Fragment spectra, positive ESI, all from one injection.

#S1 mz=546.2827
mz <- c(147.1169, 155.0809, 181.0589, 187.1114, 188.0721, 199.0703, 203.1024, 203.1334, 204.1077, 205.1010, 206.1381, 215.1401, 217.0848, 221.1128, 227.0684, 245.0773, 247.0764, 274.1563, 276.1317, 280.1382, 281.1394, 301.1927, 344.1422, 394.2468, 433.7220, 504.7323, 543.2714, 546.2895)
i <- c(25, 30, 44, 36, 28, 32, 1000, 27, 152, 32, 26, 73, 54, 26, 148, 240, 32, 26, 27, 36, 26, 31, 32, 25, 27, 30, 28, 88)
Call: Unassigned. Retention 125 s.

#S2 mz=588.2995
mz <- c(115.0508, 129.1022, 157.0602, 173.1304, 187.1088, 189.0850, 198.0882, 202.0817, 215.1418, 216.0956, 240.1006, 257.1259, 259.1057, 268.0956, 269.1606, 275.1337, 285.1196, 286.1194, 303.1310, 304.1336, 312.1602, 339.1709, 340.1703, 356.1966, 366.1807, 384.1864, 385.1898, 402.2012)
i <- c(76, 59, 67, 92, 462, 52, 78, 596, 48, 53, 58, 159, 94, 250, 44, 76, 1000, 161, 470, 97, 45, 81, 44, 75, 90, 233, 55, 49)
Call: C24H42N7O10+; most likely C24H41N7O10 as [M+H]+. No structure assigned. Class: Carboxylic acids and derivatives. Estimated probability 0.94. Retention 126 s.
Peak formulas, by exact mass: 115.0508 C4H7N2O2+ | 129.1022 C6H13N2O+ | 157.0602 C6H9N2O3+ | 187.1088 C8H15N2O3+ | 198.0882 C8H12N3O3+ | 202.0817 C7H12N3O4+ | 286.1194 C15H16N3O3+ | 312.1602 C19H22NO3+ | 340.1703 C12H26N3O8+ | 366.1807 C21H24N3O3+ | 402.2012 C21H28N3O5+

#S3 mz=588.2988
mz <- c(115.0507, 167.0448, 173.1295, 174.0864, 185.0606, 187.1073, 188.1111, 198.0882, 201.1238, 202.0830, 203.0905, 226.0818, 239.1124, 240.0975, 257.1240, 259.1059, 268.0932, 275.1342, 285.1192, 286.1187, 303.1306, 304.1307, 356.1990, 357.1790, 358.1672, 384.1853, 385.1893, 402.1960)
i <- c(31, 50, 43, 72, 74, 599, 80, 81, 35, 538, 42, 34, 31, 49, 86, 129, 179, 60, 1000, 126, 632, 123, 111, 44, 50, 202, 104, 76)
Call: C24H42N7O10+; most likely C24H41N7O10 as [M+H]+. No structure assigned. Estimated probability 0.95. Retention 127 s.
Peak formulas, by exact mass: 167.0448 C7H7N2O3+ | 174.0864 C6H12N3O3+ | 185.0606 C12H9O2+ | 187.1073 C8H15N2O3+ | 198.0882 C8H12N3O3+ | 203.0905 C9H15O5+ | 240.0975 C10H14N3O4+ | 275.1342 C10H19N4O5+ | 286.1187 C15H16N3O3+ | 303.1306 C11H19N4O6+ | 358.1672 C9H24N7O8+

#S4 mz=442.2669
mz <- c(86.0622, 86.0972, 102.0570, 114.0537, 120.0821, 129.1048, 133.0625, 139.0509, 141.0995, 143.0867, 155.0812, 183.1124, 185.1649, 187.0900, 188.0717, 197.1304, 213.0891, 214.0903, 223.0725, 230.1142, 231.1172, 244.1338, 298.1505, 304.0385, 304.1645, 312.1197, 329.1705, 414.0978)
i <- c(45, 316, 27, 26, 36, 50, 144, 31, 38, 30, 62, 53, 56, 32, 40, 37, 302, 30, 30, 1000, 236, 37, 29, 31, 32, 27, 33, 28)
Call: C20H36N5O6+; most likely C20H35N5O6 as [M+H]+. No structure assigned. Estimated probability 0.94. Retention 128 s.
Possible structures for C20H35N5O6 [M+H]+ (probability): CC(C)CC(N)C(=O)NC(C(=O)N1CCCC1C(=O)NC(CC(N)=O)C(=O)O)C(C)C (in silico): 0.09 | CCC(C)C(N)C(=O)NC(C(=O)N1CCCC1C(=O)NC(CC(N)=O)C(=O)O)C(C)C (in silico): 0.06 | other: 0.85
Peak formulas, by exact mass: 86.0972 C5H12N+ | 133.0625 C7H7N3+• | 155.0812 C7H11N2O2+ | 183.1124 C9H15N2O2+ | 185.1649 C10H21N2O+ | 213.0891 C12H11N3O+• | 230.1142 C9H16N3O4+

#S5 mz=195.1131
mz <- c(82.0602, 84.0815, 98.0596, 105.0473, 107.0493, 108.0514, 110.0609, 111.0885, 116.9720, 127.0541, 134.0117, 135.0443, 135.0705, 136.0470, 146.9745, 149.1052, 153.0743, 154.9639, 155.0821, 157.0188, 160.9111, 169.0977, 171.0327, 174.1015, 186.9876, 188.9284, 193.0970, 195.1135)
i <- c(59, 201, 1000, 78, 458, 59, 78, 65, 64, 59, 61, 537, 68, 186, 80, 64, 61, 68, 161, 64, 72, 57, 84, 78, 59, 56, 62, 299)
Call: Composition C10H15N2O2+; not identified further. Estimated probability 1.00. Retention 128 s.
Peak formulas, by exact mass: 84.0815 C5H10N+ | 98.0596 C5H8NO+ | 107.0493 C7H7O+ | 110.0609 C6H8NO+ | 135.0443 C8H7O2+ | 155.0821 C7H11N2O2+ | 169.0977 C8H13N2O2+ | 195.1135 C10H15N2O2+ precursor

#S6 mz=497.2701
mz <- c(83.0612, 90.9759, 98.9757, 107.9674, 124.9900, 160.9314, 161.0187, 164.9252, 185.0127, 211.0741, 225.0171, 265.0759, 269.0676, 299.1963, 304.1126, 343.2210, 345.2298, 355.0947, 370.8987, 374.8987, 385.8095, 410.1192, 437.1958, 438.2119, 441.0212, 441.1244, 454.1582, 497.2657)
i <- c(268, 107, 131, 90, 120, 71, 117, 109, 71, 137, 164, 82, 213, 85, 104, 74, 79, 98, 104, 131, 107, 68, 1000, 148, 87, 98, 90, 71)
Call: Not annotated. Retention 332 s.

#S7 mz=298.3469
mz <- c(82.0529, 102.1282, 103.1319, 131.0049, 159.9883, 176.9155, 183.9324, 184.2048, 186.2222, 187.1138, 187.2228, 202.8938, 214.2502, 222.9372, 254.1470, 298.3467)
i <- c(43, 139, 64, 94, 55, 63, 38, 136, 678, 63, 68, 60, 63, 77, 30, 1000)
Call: Composition C20H44N+; not identified further. Estimated probability 0.99. Retention 348 s.
Peak formulas, by exact mass: 102.1282 C6H16N+ | 184.2048 C12H26N+ | 186.2222 C12H28N+ | 298.3467 C20H44N+ precursor

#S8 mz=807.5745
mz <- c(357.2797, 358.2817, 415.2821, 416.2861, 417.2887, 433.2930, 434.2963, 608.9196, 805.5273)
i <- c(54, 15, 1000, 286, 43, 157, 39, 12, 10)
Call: Composition C48H80NaO8+; not identified further. Estimated probability 1.00. Retention 353 s.
Peak formulas, by exact mass: 357.2797 C24H37O2+

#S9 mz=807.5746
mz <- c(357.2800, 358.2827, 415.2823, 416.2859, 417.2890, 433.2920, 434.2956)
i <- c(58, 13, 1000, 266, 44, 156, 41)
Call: Composition C48H80NaO8+; not identified further. Class: Steroids and steroid derivatives. Estimated probability 0.97. Retention 353 s.
Peak formulas, by exact mass: 357.2800 C24H37O2+ | 433.2920 C24H42NaO5+

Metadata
Species: Bifidobacterium breve
Acquired on: maXis
Extract: methanol
Strain: Bifidobacterium breve EX336960VC19
Method: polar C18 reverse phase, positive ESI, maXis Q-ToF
Material: bacterial culture
Medium: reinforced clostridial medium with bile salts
Time: 72 h anaerobic incubation
Dataset: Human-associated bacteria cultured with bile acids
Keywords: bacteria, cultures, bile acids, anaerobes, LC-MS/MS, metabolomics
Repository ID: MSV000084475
